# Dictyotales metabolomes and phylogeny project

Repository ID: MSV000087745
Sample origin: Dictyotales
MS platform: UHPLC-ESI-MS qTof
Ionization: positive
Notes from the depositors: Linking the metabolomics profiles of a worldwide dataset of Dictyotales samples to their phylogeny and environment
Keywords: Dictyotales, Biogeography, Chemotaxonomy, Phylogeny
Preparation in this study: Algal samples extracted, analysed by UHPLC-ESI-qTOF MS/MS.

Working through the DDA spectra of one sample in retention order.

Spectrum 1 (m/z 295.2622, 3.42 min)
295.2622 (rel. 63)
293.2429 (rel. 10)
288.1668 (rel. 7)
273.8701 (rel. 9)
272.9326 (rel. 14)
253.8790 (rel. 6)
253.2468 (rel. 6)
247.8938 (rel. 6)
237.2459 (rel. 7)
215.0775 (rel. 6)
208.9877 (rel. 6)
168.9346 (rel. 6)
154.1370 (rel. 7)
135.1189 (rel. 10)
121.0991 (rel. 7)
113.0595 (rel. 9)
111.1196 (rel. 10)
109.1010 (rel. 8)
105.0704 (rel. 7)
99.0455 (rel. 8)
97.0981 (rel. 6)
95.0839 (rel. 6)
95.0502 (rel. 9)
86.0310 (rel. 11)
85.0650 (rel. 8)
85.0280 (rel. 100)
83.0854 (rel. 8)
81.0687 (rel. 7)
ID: Main product ions: 113.0595 C6H9O2+, 85.0650 C5H9O+, 85.0280 C4H5O2+, 83.0854 C6H11+. The ion is C19H35O2+. (p = 0.92)

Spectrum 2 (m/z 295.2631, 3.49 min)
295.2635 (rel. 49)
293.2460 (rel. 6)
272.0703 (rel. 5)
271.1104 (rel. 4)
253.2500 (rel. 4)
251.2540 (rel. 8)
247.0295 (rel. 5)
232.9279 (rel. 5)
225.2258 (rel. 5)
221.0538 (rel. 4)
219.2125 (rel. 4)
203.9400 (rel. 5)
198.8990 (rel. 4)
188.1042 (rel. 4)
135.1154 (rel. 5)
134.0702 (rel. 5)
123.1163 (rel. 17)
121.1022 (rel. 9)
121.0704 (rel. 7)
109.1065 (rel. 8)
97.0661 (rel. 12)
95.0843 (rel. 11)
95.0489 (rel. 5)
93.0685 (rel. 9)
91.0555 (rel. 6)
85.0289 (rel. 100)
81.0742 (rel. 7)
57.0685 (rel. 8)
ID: Peaks explained: 123.1163 C9H15+, 95.0489 C6H7O+, 85.0289 C4H5O2+. The ion is C19H35O2+. (p = 0.90)

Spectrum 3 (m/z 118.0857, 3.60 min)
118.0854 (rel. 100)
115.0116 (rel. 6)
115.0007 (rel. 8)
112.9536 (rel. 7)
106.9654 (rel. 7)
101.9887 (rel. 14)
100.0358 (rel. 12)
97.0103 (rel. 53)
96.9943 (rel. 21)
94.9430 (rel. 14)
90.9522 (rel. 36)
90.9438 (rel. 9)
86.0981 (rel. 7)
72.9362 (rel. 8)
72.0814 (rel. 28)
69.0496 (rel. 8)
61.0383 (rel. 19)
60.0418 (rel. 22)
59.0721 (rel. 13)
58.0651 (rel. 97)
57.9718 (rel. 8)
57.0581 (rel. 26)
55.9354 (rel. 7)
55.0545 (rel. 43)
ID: Main product ions: 72.0814 C4H10N+, 58.0651 C3H8N+, 55.0545 C4H7+. The ion is C5H12NO2+. (p = 0.99)

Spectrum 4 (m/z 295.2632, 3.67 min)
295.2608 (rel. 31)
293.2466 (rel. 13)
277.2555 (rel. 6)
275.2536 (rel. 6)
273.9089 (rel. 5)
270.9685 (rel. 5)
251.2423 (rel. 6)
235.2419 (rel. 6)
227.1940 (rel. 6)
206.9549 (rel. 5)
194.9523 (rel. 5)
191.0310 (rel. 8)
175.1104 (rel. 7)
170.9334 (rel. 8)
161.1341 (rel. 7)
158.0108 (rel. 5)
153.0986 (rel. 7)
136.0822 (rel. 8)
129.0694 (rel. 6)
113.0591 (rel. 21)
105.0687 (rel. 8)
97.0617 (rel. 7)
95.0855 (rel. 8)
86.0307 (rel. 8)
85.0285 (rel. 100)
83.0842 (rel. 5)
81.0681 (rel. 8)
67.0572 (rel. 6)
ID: Fragments: 113.0591 C6H9O2+, 95.0855 C7H11+, 85.0285 C4H5O2+. The ion is C19H35O2+. (p = 0.92)

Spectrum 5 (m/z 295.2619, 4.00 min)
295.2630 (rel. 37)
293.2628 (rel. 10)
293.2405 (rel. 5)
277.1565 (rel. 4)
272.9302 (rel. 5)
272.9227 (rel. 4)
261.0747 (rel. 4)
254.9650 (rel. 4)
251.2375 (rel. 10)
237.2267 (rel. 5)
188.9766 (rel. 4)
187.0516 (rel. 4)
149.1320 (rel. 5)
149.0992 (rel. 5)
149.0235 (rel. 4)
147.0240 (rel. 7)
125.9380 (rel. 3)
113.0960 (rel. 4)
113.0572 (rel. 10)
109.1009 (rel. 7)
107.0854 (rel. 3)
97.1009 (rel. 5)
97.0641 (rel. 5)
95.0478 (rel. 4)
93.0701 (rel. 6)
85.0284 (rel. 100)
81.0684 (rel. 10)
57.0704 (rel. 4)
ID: Fragments: 251.2375 C17H31O+, 149.1320 C11H17+, 109.1009 C8H13+, 97.1009 C7H13+, 93.0701 C7H9+, 85.0284 C4H5O2+. The ion is C19H35O2+. (p = 0.92)

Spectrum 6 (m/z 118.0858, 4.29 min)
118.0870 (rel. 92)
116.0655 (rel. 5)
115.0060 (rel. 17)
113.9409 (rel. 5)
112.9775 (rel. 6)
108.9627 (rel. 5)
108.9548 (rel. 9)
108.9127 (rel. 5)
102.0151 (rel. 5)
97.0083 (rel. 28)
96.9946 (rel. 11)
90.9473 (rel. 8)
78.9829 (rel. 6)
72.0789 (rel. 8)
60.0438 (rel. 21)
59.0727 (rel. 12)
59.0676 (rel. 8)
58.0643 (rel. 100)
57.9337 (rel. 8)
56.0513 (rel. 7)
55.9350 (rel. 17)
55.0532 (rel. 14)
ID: Peaks explained: 60.0438 C2H6NO+, 58.0643 C3H8N+, 55.0532 C4H7+. The ion is C5H12NO2+. Class: Carboxylic acids and derivatives. (p = 1.00)

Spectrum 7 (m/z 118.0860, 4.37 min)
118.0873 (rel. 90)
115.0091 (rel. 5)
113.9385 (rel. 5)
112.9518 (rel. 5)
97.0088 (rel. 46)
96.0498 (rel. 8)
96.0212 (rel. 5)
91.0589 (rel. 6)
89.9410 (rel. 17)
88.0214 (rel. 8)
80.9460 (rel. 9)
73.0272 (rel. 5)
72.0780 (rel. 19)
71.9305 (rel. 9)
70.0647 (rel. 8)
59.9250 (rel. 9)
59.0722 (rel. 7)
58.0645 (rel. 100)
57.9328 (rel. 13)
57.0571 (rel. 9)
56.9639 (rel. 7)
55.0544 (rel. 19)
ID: Fragment formulas: 70.0647 C4H8N+, 58.0645 C3H8N+, 55.0544 C4H7+. The ion is C5H12NO2+. (p = 1.00)

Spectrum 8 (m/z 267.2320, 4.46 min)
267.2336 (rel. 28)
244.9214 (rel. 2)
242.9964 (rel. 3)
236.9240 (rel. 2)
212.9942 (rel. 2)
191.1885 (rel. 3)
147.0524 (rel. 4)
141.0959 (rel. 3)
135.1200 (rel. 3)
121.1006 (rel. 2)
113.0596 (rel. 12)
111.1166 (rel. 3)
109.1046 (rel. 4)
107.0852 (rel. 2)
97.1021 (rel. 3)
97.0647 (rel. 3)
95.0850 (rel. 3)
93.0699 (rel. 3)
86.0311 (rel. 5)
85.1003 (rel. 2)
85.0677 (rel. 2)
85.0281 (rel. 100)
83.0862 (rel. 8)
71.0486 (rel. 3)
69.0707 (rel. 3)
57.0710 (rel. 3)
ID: The ion is C17H31O2+. (p = 0.99)

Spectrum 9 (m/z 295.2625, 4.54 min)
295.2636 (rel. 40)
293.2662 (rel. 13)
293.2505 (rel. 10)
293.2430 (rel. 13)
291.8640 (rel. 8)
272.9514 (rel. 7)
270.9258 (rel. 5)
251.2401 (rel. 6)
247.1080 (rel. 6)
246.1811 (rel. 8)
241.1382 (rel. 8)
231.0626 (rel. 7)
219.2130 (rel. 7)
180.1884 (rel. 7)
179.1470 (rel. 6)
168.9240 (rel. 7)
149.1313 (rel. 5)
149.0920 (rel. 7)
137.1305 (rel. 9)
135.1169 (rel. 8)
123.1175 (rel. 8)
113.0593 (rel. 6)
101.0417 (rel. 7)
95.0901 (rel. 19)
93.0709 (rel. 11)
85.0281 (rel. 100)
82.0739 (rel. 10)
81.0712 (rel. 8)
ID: Assigned ions: 135.1169 C10H15+, 123.1175 C9H15+, 85.0281 C4H5O2+. The ion is C19H35O2+. (p = 0.97)

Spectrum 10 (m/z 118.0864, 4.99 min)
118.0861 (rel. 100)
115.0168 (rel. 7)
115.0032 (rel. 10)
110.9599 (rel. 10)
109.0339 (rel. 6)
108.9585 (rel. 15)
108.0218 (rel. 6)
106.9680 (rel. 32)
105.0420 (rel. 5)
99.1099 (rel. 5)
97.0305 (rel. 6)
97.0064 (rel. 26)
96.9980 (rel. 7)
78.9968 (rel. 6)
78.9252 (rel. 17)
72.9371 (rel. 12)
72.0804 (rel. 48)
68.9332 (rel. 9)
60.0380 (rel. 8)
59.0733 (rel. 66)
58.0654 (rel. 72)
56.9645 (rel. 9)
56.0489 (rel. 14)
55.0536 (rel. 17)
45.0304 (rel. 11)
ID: Peaks explained: 72.0804 C4H10N+, 58.0654 C3H8N+, 56.0489 C3H6N+, 55.0536 C4H7+. The ion is C5H12NO2+. Class: Carboxylic acids and derivatives. (p = 0.99)

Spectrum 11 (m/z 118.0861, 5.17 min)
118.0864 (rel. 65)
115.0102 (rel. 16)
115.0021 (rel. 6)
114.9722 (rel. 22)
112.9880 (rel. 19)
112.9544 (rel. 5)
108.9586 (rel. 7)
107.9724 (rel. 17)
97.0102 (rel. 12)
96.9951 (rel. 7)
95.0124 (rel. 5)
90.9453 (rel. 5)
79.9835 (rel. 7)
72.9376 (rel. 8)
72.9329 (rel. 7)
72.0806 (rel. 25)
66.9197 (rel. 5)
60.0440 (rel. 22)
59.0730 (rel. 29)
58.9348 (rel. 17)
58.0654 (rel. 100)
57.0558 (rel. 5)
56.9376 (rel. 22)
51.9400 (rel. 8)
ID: Assigned ions: 72.0806 C4H10N+, 58.0654 C3H8N+. The ion is C5H12NO2+. Class: Carboxylic acids and derivatives. (p = 1.00)

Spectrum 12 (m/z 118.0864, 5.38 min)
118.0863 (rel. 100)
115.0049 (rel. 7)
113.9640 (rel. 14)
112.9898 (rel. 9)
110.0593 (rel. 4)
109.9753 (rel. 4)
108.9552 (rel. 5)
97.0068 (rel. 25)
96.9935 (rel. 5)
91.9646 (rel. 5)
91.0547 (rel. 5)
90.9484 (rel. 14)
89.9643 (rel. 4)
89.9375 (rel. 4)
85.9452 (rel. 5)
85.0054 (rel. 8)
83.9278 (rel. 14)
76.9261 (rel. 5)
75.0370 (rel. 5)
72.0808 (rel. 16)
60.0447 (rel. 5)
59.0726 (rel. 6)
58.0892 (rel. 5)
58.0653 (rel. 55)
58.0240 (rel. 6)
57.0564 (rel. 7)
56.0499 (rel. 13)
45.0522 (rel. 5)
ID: Fragment formulas: 72.0808 C4H10N+, 58.0653 C3H8N+, 56.0499 C3H6N+. The ion is C5H12NO2+. (p = 0.99)

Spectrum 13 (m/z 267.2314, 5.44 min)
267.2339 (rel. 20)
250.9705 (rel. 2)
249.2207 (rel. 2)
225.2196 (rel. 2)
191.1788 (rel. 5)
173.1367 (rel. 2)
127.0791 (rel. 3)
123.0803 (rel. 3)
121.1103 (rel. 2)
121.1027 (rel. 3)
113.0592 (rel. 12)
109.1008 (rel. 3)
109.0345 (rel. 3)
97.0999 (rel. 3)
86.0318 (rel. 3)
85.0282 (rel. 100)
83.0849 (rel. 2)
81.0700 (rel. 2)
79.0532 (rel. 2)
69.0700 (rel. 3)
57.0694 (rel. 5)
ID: Fragment formulas: 113.0592 C6H9O2+, 85.0282 C4H5O2+, 57.0694 C4H9+. The ion is C17H31O2+. (p = 0.99)

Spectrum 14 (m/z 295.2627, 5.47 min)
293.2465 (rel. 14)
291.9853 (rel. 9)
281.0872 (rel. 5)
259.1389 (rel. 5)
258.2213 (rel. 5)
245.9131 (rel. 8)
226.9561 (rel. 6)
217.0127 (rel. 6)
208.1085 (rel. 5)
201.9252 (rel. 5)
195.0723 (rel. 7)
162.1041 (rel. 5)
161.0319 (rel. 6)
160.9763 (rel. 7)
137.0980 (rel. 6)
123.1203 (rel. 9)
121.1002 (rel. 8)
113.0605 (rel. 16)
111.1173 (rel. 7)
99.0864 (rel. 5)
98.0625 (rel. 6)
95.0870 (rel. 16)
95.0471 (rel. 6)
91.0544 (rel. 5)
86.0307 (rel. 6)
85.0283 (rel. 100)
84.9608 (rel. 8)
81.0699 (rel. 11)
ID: Main product ions: 113.0605 C6H9O2+, 85.0283 C4H5O2+. The ion is C19H35O2+. (p = 0.95)

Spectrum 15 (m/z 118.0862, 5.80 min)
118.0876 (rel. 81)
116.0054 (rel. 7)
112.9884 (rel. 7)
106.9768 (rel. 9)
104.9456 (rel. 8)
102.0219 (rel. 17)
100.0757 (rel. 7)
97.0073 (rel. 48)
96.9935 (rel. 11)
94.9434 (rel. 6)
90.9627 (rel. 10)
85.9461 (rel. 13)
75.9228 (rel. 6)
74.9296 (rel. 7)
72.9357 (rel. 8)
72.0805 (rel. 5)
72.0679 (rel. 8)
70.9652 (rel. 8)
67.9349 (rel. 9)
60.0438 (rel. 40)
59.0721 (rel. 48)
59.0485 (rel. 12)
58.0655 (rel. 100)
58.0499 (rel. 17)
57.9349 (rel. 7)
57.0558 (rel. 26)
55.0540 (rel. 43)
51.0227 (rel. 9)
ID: Main product ions: 60.0438 C2H6NO+, 58.0655 C3H8N+, 55.0540 C4H7+. The ion is C5H12NO2+. Class: Carboxylic acids and derivatives. (p = 1.00)

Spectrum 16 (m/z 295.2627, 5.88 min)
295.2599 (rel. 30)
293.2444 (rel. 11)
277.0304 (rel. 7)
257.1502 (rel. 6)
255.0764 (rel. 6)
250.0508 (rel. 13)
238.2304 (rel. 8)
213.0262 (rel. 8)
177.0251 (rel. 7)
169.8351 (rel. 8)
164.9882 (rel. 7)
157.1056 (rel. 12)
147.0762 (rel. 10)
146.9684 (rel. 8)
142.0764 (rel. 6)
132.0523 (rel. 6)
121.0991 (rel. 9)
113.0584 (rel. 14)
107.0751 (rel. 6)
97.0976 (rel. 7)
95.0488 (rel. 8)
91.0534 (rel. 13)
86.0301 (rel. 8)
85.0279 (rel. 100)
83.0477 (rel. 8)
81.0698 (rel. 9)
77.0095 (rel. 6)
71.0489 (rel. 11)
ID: Fragments: 91.0534 C7H7+, 85.0279 C4H5O2+. The ion is C19H35O2+. (p = 0.93).
Ranked candidates for C19H34O2 [M+H]+: 6-methyl-2-tridecyl-2,3-dihydropyran-4-one, CCCCCCCCCCCCCC1CC(=O)C=C(C)O1: 4% | Sterculic acid, CCCCCCCCC1=C(CCCCCCCC(=O)O)C1: 3% | none of these: 93%

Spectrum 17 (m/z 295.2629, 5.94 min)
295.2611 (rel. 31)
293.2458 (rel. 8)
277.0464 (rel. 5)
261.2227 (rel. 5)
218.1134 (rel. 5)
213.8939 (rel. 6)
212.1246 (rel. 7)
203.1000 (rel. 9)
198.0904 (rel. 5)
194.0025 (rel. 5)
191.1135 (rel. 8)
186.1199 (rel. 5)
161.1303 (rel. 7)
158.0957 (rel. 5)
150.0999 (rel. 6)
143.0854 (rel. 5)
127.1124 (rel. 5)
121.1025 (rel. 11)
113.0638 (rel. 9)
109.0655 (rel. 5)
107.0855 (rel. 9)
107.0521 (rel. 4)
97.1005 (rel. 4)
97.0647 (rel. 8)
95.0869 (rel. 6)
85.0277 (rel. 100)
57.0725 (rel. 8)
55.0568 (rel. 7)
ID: Assigned ions: 261.2227 C18H29O+, 127.1124 C8H15O+, 109.0655 C7H9O+, 107.0855 C8H11+, 97.0647 C6H9O+, 85.0277 C4H5O2+. The ion is C19H35O2+. (p = 0.92)

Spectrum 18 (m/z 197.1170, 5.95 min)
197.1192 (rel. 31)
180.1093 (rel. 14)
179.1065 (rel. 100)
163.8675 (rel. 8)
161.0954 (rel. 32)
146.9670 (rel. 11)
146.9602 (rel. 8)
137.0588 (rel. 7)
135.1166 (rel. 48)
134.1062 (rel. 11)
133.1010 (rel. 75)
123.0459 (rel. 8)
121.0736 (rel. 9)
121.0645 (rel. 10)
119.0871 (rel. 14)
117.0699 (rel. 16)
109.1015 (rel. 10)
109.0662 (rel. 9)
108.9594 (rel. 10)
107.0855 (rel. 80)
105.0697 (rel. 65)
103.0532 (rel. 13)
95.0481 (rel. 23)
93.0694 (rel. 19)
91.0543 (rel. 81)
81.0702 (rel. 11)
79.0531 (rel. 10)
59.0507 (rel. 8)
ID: Losses: H2O (water) to 179.1065. [M+H]+ of C11H16O3. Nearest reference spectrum Loliolide, O=C1C=C2C(C)(C)CC(O)CC2(C)O1; the fit is partial, so an isomer is as likely. Belongs to Organoheterocyclic compounds / Benzofurans.

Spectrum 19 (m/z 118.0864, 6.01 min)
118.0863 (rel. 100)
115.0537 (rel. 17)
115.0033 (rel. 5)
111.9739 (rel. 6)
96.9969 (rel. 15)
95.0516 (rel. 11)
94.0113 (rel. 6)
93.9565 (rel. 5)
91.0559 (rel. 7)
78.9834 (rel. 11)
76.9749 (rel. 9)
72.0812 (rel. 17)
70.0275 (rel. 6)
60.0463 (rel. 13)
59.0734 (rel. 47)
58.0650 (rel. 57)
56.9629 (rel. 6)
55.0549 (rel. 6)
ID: Fragment formulas: 72.0812 C4H10N+, 58.0650 C3H8N+, 55.0549 C4H7+. The ion is C5H12NO2+. (p = 0.99)

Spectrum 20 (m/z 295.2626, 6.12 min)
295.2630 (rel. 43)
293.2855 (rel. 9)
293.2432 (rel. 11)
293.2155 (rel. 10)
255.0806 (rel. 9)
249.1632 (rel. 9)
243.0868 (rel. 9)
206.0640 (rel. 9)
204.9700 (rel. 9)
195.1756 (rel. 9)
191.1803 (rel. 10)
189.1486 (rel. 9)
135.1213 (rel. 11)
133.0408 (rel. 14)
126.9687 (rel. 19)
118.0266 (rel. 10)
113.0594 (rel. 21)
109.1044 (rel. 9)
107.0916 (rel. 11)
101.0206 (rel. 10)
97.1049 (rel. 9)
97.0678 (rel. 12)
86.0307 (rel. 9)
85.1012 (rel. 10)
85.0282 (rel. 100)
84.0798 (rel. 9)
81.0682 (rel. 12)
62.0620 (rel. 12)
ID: Assigned ions: 113.0594 C6H9O2+, 85.0282 C4H5O2+. The ion is C19H35O2+. (p = 0.93).
Ranked candidates for C19H34O2 [M+H]+: Sterculic acid, CCCCCCCCC1=C(CCCCCCCC(=O)O)C1: 10% | butan-2-yl (2E,4E)-3,7,11-trimethyldodeca-2,4-dienoate, CCC(C)OC(=O)C=C(C)C=CCC(C)CCCC(C)C: 9% | propan-2-yl 3,7,10,11-tetramethyldodeca-2,4-dienoate, CC(C=CCC(C)CCC(C)C(C)C)=CC(=O)OC(C)C: 7% | propan-2-yl 3,7,11-trimethyltrideca-2,4-dienoate, CCC(C)CCCC(C)CC=CC(C)=CC(=O)OC(C)C: 4% | none of these: 70%

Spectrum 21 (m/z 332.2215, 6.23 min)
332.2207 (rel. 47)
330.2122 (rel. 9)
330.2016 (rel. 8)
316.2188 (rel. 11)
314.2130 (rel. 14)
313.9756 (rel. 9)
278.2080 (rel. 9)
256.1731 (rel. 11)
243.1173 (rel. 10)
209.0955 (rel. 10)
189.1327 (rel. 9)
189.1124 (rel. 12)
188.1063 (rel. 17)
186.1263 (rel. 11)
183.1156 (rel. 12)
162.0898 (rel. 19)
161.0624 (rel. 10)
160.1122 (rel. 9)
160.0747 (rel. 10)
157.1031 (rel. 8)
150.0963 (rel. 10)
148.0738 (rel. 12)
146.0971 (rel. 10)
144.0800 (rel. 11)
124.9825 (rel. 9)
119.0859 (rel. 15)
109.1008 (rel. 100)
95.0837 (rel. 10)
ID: Assigned ions: 314.2130 C20H28NO2+, 188.1063 C12H14NO+, 146.0971 C10H12N+, 144.0800 C10H10N+, 119.0859 C9H11+, 109.1008 C8H13+. The ion is C20H30NO3+. (p = 0.94)

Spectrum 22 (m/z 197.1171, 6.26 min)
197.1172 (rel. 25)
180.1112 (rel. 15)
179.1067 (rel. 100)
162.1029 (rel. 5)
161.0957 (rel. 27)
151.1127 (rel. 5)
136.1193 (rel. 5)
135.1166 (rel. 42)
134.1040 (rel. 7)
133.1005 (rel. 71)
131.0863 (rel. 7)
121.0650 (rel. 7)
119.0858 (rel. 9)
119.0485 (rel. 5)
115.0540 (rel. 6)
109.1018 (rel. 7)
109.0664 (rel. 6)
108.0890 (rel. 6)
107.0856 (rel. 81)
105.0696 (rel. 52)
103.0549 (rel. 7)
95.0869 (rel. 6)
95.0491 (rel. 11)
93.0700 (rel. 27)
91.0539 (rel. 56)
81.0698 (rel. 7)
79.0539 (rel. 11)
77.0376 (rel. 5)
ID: Fragment formulas: 179.1067 C11H15O2+, 135.1166 C10H15+, 133.1005 C10H13+, 107.0856 C8H11+, 105.0696 C8H9+, 91.0539 C7H7+. [M+H]+ of Loliolide (C11H16O3); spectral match. O=C1C=C2C(C)(C)CC(O)CC2(C)O1. Compound class: Organoheterocyclic compounds / Benzofurans.
